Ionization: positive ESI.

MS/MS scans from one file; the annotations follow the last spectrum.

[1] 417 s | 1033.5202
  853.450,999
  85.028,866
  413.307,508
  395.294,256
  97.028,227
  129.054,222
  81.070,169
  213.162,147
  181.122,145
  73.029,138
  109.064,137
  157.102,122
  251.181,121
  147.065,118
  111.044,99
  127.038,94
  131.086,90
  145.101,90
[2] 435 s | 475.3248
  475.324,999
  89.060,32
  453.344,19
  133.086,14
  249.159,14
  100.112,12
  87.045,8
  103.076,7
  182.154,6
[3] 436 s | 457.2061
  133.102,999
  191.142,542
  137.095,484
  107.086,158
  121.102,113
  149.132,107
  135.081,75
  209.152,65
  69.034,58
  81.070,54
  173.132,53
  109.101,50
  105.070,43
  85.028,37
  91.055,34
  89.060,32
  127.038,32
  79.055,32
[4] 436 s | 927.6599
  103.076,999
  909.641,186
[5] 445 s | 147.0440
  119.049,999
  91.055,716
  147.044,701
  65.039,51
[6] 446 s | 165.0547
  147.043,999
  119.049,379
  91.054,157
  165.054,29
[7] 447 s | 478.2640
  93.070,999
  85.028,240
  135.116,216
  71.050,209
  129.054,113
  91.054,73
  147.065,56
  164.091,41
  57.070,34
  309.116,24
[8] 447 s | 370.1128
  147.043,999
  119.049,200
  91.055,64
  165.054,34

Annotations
1 (1033.5202): Best formula C50H80O22 as [M+H]+; not identified further.
Peaks:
73.029 C3H5O2+
81.070 C6H9+
85.028 C4H5O2+
97.028 C5H5O2+
109.064 C7H9O+
111.044 C6H7O2+
127.038 C6H7O3+
129.054 C6H9O3+
131.086 C10H11+
145.101 C11H13+
147.065 C6H11O4+
157.102 C12H13+
181.122 C11H17O2+
395.294 C27H39O2+
413.307 C27H41O3+
2 (475.3248): Likely formula C24H44N4O4 ([M+Na]+, ion C24H44N4NaO4+). Class: Lactams. This ion alone may not settle the call.
Peaks:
87.045 C4H7O2+
100.112 C6H14N+
103.076 C5H11O2+
182.154 C11H20NO+
249.159 C12H22N2NaO2+
475.324 precursor
3 (457.2061): Ion formula C22H33O10+; adduct and structure open. Class: Fatty Acyls.
Peaks:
69.034 C4H5O+
81.070 C6H9+
105.070 C8H9+
107.086 C8H11+
109.101 C8H13+
121.102 C9H13+
133.102 C10H13+
135.081 C9H11O+
137.095 C9H13O+
149.132 C11H17+
173.132 C13H17+
191.142 C13H19O+
4 (927.6599): Likely formula C24H44N4O4 ([2M+Na]+, ion C48H88N8NaO8+). Class: Lactams. This ion alone may not settle the call.
Peaks:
103.076 C5H11O2+
5 (147.0440): Ion formula C9H7O2+; adduct and structure open.
Peaks:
65.039 C5H5+ (loss of C4H2O2)
91.055 C7H7+ (loss of C2O2)
119.049 C8H7O+ (loss of CO)
147.044 precursor
6 (165.0547): Level 2: p-coumaric acid | C9H8O3 | [M+H]+ | O=C(O)C=Cc1ccc(O)cc1 Alternative with the same formula: 3-hydroxycinnamic acid (O=C(O)C=Cc1cccc(O)c1). Belongs to Phenylpropanoids and polyketides / Cinnamic acids and derivatives.
Peaks:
91.054 C7H7+ (loss of C2H2O3)
119.049 C8H7O+ (loss of CH2O2)
147.043 C9H7O2+ (loss of H2O)
165.054 precursor
7 (478.2640): Likely formula C22H36O10 ([M+NH4]+, ion C22H40NO10+). Class: Prenol lipids.
Structure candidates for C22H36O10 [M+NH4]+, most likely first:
CC1OC(OCC2OC(OCC3=CCC4CC3C4(C)C)C(O)C(O)C2O)C(O)C(O)C1O (in silico): 0.12
C=C1C(OC2OC(COC3OC(C)C(O)C(O)C3O)C(O)C(O)C2O)CC2CC1C2(C)C: 0.10
other: 0.78
Peaks:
71.050 C4H7O+
85.028 C4H5O2+
91.054 C7H7+
93.070 C7H9+
129.054 C6H9O3+
135.116 C10H15+
147.065 C6H11O4+
164.091 C6H14NO4+
8 (370.1128): Likely formula C16H16O9 ([M+NH4]+, ion C16H20NO9+). This ion alone may not settle the call.
Peaks:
91.055 C7H7+
119.049 C8H7O+
147.043 C9H7O2+
